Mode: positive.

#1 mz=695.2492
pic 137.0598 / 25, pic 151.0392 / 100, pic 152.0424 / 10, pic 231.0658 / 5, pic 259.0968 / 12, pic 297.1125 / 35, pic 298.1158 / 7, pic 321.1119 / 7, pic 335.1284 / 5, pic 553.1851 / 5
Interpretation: Ion formula C40H39O11+; adduct and structure open. Observed at 3.5 min.
Peaks:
- 137.0598 C8H9O2+
- 151.0392 C8H7O3+
- 231.0658 C13H11O4+
- 259.0968 C15H15O4+
- 297.1125 C18H17O4+
- 321.1119 C20H17O4+
- 335.1284 C21H19O4+
- 553.1851 C33H29O8+

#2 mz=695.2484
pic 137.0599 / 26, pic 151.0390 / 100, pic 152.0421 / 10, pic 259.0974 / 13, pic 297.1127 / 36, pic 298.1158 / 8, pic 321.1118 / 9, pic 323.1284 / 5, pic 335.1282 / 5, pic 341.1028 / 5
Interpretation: Ion formula C40H39O11+; adduct and structure open. Observed at 3.4 min.
Peaks:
- 137.0599 C8H9O2+
- 151.0390 C8H7O3+
- 259.0974 C15H15O4+
- 297.1127 C18H17O4+
- 321.1118 C20H17O4+
- 323.1284 C20H19O4+
- 335.1282 C21H19O4+
- 341.1028 C19H17O6+

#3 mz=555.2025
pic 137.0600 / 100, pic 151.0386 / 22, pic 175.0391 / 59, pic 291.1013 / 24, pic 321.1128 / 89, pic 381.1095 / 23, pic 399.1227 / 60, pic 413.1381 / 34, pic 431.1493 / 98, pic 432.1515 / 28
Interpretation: C33H31O8+; most likely C33H30O8 as [M+H]+. No structure assigned. Observed at 3.3 min.
Peaks:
- 137.0600 C8H9O2+
- 151.0386 C8H7O3+
- 175.0391 C10H7O3+
- 291.1013 C19H15O3+
- 321.1128 C20H17O4+
- 399.1227 C25H19O5+
- 413.1381 C26H21O5+
- 431.1493 C26H23O6+

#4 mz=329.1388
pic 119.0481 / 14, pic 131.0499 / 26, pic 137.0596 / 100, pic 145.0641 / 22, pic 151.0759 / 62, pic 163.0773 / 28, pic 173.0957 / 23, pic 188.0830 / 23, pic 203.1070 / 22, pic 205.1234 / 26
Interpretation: Ion formula C19H21O5+; adduct and structure open. Observed at 3.2 min.
Peaks:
- 131.0499 C9H7O+
- 137.0596 C8H9O2+
- 145.0641 C10H9O+
- 151.0759 C9H11O2+
- 173.0957 C12H13O+
- 188.0830 C12H12O2+•
- 203.1070 C13H15O2+
- 205.1234 C13H17O2+

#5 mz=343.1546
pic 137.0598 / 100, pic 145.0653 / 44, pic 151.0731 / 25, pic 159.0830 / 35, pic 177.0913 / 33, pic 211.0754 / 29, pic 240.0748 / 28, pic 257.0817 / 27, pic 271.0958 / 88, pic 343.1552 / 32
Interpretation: Ion formula C20H23O5+; adduct and structure open. Observed at 2.8 min.
Peaks:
- 137.0598 C8H9O2+
- 145.0653 C10H9O+
- 177.0913 C11H13O2+
- 211.0754 C14H11O2+
- 257.0817 C15H13O4+ (loss of C5H10O)
- 271.0958 C16H15O4+ (loss of C4H8O)
- 343.1552 precursor
